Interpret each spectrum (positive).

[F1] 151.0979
[151.098] 100 precursor | [111.079] 86 | [110.072] 73 C5H8N3+ (C2H3N lost) | [124.087] 21 C6H10N3+ (HCN lost) | [134.071] 20 C7H8N3+ (NH3 lost) | [69.046] 14 C3H5N2+ (C4H6N2 lost) | [83.061] 13 C4H7N2+ (C3H4N2 lost) | [109.076] 9 C6H9N2+ (CH2N2 lost) | [81.045] 8 C4H5N2+ (C3H6N2 lost) | [93.045] 8 C5H5N2+ (C2H6N2 lost)
-> Composition C7H11N4+; not identified further. It comes off at 459 s.

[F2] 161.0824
[161.082] 100 precursor | [121.064] 71 C6H7N3+• | [120.056] 62 C6H6N3+ (C2H3N lost) | [93.045] 26 C5H5N2+ (C3H4N2 lost) | [79.030] 21 C4H3N2+ (C4H6N2 lost) | [134.072] 16 C7H8N3+ (HCN lost) | [68.050] 11 C4H6N+ (C4H3N3 lost) | [96.045] 6 | [95.061] 5 C5H7N2+ (C3H2N2 lost) | [107.061] 5 C6H7N2+ (C2H2N2 lost)
-> Composition C8H9N4+; not identified further. It comes off at 452 s.

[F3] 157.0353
[79.022] 100 C2H7OS+ (C2H6OS lost) | [126.956] 17 | [53.940] 15 | [133.950] 8 | [144.966] 6 | [151.961] 4
-> Composition C4H13O2S2+; not identified further. It comes off at 529 s.

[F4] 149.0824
[67.030] 100 C3H3N2+ (C4H6N2 lost) | [149.083] 18 precursor | [122.072] 11 C6H8N3+ (HCN lost) | [108.069] 8 | [108.057] 5 C5H6N3+ (C2H3N lost)
-> Composition C7H9N4+; not identified further. It comes off at 477 s.

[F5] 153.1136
[112.087] 100 C5H10N3+ (C2H3N lost) | [153.113] 58 precursor | [136.087] 46 C7H10N3+ (NH3 lost) | [95.061] 30 C5H7N2+ (C2H6N2 lost) | [111.092] 20 C6H11N2+ (CH2N2 lost) | [70.066] 16 C4H8N+ (C3H5N3 lost) | [71.061] 15 C3H7N2+ (C4H6N2 lost) | [110.072] 14 C5H8N3+ (C2H5N lost) | [68.050] 10 C4H6N+ (C3H7N3 lost) | [85.077] 10 C4H9N2+ (C3H4N2 lost)
-> Composition C7H13N4+; not identified further. It comes off at 466 s.

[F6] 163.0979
[122.072] 100 C6H8N3+ (C2H3N lost) | [163.098] 100 precursor | [81.045] 52 C4H5N2+ (C4H6N2 lost) | [136.087] 49 C7H10N3+ (HCN lost) | [54.035] 39 C3H4N+ | [82.053] 35 | [123.079] 23 C6H9N3+• | [95.061] 17 C5H7N2+ (C3H4N2 lost) | [97.077] 8 C5H9N2+ (C3H2N2 lost) | [140.082] 7
-> Composition C8H11N4+; not identified further. It comes off at 481 s.

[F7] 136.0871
[136.087] 100 precursor | [109.076] 41 C6H9N2+ (HCN lost) | [96.069] 33 | [95.061] 31 C5H7N2+ (C2H3N lost) | [68.050] 10 C4H6N+ (C3H4N2 lost) | [54.035] 4 C3H4N+ (C4H6N2 lost) | [83.061] 2 C4H7N2+ (C3H3N lost) | [108.056] 2 C5H6N3+ (C2H4 lost)
-> Composition C7H10N3+; not identified further. It comes off at 462 s.

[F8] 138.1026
[138.103] 100 precursor | [97.077] 35 C5H9N2+ (C2H3N lost) | [111.056] 34 | [56.050] 32 C3H6N+ (C4H6N2 lost) | [121.076] 28 C7H9N2+ (NH3 lost) | [95.061] 12 C5H7N2+ (C2H5N lost) | [97.040] 8 | [80.050] 8 C5H6N+ (C2H6N2 lost) | [70.066] 8 C4H8N+ (C3H4N2 lost) | [83.061] 7 C4H7N2+ (C3H5N lost)
-> Composition C7H12N3+; not identified further. It comes off at 455 s.

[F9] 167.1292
[125.082] 100 C5H9N4+ (C3H6 lost) | [150.102] 55 C8H12N3+ (NH3 lost) | [167.129] 41 precursor | [109.076] 31 C6H9N2+ (C2H6N2 lost) | [124.087] 16 C6H10N3+ (C2H5N lost) | [59.061] 15 C2H7N2+ | [126.103] 14 C6H12N3+ (C2H3N lost) | [110.084] 12 | [83.061] 11 C4H7N2+ (C4H8N2 lost) | [112.087] 10 C5H10N3+ (C3H5N lost)
-> C8H15N4+; most likely C8H14N4 as [M+H]+. No structure assigned. It comes off at 469 s.

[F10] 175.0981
[175.098] 100 precursor | [134.072] 78 C7H8N3+ (C2H3N lost) | [135.079] 55 C7H9N3+• | [93.045] 36 C5H5N2+ (C4H6N2 lost) | [148.087] 28 C8H10N3+ (HCN lost) | [107.061] 26 C6H7N2+ (C3H4N2 lost) | [83.061] 14 C4H7N2+ (C5H4N2 lost) | [66.035] 10 C4H4N+ | [158.071] 4 C9H8N3+ (NH3 lost) | [92.038] 3
-> Composition C9H11N4+; not identified further. It comes off at 493 s.

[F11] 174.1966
[86.097] 100 C5H12N+ (C4H12N2 lost) | [174.197] 39 precursor | [72.082] 26 C4H10N+ | [129.139] 25 C7H17N2+ (C2H7N lost) | [98.097] 22 | [58.066] 13 C3H8N+ | [143.154] 7 C8H19N2+ (CH5N lost)
-> C9H24N3+; most likely C9H23N3 as [M+H]+. No structure assigned. Class: Organonitrogen compounds. It comes off at 508 s.
Ranked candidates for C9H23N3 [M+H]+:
13% N'-[3-(dimethylamino)propyl]butane-1,4-diamine, CN(C)CCCNCCCCN (in silico)
3% PMDTA, CN(C)CCN(C)CCN(C)C
84% something else

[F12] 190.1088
[149.082] 100 C7H9N4+ (C2H3N lost) | [67.030] 78 C3H3N2+ | [190.108] 48 precursor | [108.056] 31 C5H6N3+ (C4H6N2 lost) | [80.050] 23 C5H6N+ | [167.007] 21 | [122.072] 16 C6H8N3+ (C3H4N2 lost) | [173.082] 13 C9H9N4+ (NH3 lost) | [110.072] 13 C5H8N3+ (C4H4N2 lost) | [148.087] 13 C8H10N3+ (CH2N2 lost)
-> Composition C9H12N5+; not identified further. It comes off at 490 s.

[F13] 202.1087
[161.082] 100 C8H9N4+ (C2H3N lost) | [202.109] 47 precursor | [120.056] 25 C6H6N3+ (C4H6N2 lost) | [79.030] 11 C4H3N2+ | [93.045] 10 C5H5N2+ | [179.093] 10 | [134.071] 9 C7H8N3+ (C3H4N2 lost) | [162.090] 7 | [175.098] 6 C9H11N4+ (HCN lost) | [121.064] 4
-> Composition C10H12N5+; not identified further. It comes off at 490 s.

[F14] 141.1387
[70.066] 100 C4H8N+ (C4H9N lost) | [141.139] 75 precursor | [98.097] 46 C6H12N+ (C2H5N lost) | [72.082] 41 C4H10N+ (C4H7N lost) | [124.112] 27 C8H14N+ (NH3 lost) | [96.081] 25 C6H10N+ (C2H7N lost) | [95.061] 9 | [116.972] 7
-> C8H17N2+; most likely C8H16N2 as [M+H]+. No structure assigned. It comes off at 503 s.

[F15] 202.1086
[161.082] 100 C8H9N4+ (C2H3N lost) | [202.108] 45 precursor | [120.056] 23 C6H6N3+ (C4H6N2 lost) | [93.045] 12 C5H5N2+ | [79.030] 12 C4H3N2+ | [179.092] 10 | [162.090] 8 | [134.071] 8 C7H8N3+ (C3H4N2 lost) | [121.064] 6 | [175.097] 5
-> Composition C10H12N5+; not identified further. It comes off at 464 s.

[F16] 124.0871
[124.087] 100 precursor | [81.045] 20 C4H5N2+ (C2H5N lost) | [83.061] 15 C4H7N2+ (C2H3N lost) | [107.061] 4 C6H7N2+ (NH3 lost) | [54.035] 3 C3H4N+ (C3H6N2 lost) | [56.050] 2 C3H6N+ (C3H4N2 lost) | [97.076] 1 C5H9N2+ (HCN lost) | [68.050] 1 C4H6N+ (C2H4N2 lost) | [95.061] 1 C5H7N2+ (CH3N lost) | [82.053] 1
-> Composition C6H10N3+; not identified further. It comes off at 503 s.

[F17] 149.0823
[67.030] 100 C3H3N2+ (C4H6N2 lost) | [149.082] 18 precursor | [122.072] 10 C6H8N3+ (HCN lost) | [108.069] 9 | [108.056] 6 C5H6N3+ (C2H3N lost)
-> Composition C7H9N4+; not identified further. It comes off at 500 s.

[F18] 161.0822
[161.082] 100 precursor | [121.064] 74 C6H7N3+• | [120.056] 62 C6H6N3+ (C2H3N lost) | [79.030] 28 C4H3N2+ (C4H6N2 lost) | [93.045] 26 C5H5N2+ (C3H4N2 lost) | [134.071] 15 C7H8N3+ (HCN lost) | [68.050] 11 C4H6N+ (C4H3N3 lost) | [119.061] 5 C7H7N2+ (CH2N2 lost) | [96.045] 5 | [138.066] 4
-> Composition C8H9N4+; not identified further. It comes off at 487 s.

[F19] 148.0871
[148.087] 100 precursor | [107.061] 53 C6H7N2+ (C2H3N lost) | [66.035] 32 C4H4N+ (C4H6N2 lost) | [108.068] 8 C6H8N2+• | [125.071] 8 | [121.076] 7 C7H9N2+ (HCN lost) | [80.050] 4 C5H6N+ (C3H4N2 lost) | [67.030] 2 C3H3N2+ (C5H7N lost)
-> Composition C8H10N3+; not identified further. It comes off at 488 s.

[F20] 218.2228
[86.097] 100 C5H12N+ | [157.170] 23 C9H21N2+ (C2H7NO lost) | [218.223] 15 precursor | [102.092] 10 C5H12NO+ | [58.066] 9 C3H8N+ | [112.112] 8 C7H14N+ | [132.126] 5 | [135.926] 5 | [133.134] 4 C6H17N2O+ (C5H11N lost)
-> C11H28N3O+; most likely C11H27N3O as [M+H]+. No structure assigned. Class: Organonitrogen compounds. It comes off at 506 s.

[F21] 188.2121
[86.097] 100 C5H12N+ | [188.212] 43 precursor | [143.155] 20 C8H19N2+ (C2H7N lost) | [164.983] 14 | [58.066] 14 C3H8N+ | [98.097] 11 C6H12N+ (C4H14N2 lost) | [72.082] 9 C4H10N+ | [122.962] 4
-> Composition C10H26N3+; not identified further. Class: Organonitrogen compounds. It comes off at 509 s.

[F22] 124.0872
[124.087] 100 precursor | [81.045] 25 C4H5N2+ (C2H5N lost) | [83.061] 20 C4H7N2+ (C2H3N lost) | [107.061] 5 C6H7N2+ (NH3 lost) | [54.035] 3 C3H4N+ (C3H6N2 lost) | [97.076] 3 C5H9N2+ (HCN lost) | [56.050] 2 C3H6N+ (C3H4N2 lost) | [68.050] 2 C4H6N+ (C2H4N2 lost) | [80.050] 1 C5H6N+ (CH4N2 lost) | [95.061] 1 C5H7N2+ (CH3N lost)
-> Composition C6H10N3+; not identified further. It comes off at 462 s.

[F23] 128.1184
[111.092] 100 C6H11N2+ (NH3 lost) | [70.066] 23 C4H8N+ (C2H6N2 lost) | [128.118] 11 precursor
-> C6H14N3+; most likely C6H13N3 as [M+H]+. No structure assigned. It comes off at 488 s.
Ranked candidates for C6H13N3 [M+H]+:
23% 2-(2-methyl-4,5-dihydroimidazol-1-yl)ethanamine, CC1=NCCN1CCN
6% (2-methyl-1,4,5,6-tetrahydropyrimidin-6-yl)methanamine, CC1=NCCC(CN)N1
4% 2,6-dimethyl-1,4,5,6-tetrahydropyrimidin-4-amine, CC1=NC(N)CC(C)N1
67% something else

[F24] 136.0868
[136.087] 100 precursor | [109.076] 43 C6H9N2+ (HCN lost) | [95.061] 33 C5H7N2+ (C2H3N lost) | [96.069] 31 | [68.050] 12 C4H6N+ (C3H4N2 lost) | [54.035] 5 C3H4N+ (C4H6N2 lost) | [119.061] 3 C7H7N2+ (NH3 lost) | [107.060] 3 C6H7N2+ (CH3N lost) | [81.045] 2 C4H5N2+ (C3H5N lost) | [108.056] 2 C5H6N3+ (C2H4 lost)
-> Composition C7H10N3+; not identified further. It comes off at 497 s.

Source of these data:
Sample origin: Aglaia simplicifolia
MS platform: Q Exactive
Extract: ethyl acetate (100%)
Method: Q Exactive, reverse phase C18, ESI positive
Material: leaves
Project: sdiv ecometabolomics toydataset
MassIVE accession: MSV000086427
